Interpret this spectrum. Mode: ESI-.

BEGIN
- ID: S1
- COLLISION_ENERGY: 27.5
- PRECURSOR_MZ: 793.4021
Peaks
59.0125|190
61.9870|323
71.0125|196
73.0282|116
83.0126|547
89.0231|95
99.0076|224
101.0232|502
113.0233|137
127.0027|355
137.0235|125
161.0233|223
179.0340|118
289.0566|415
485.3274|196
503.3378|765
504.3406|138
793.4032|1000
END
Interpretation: Unknown.

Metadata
Study organism: Catalpa ovata
Mass spectrometer: Q Exactive
Study: Reference metabolome of Catalpa ovata, several tissues, redundant spectra removed
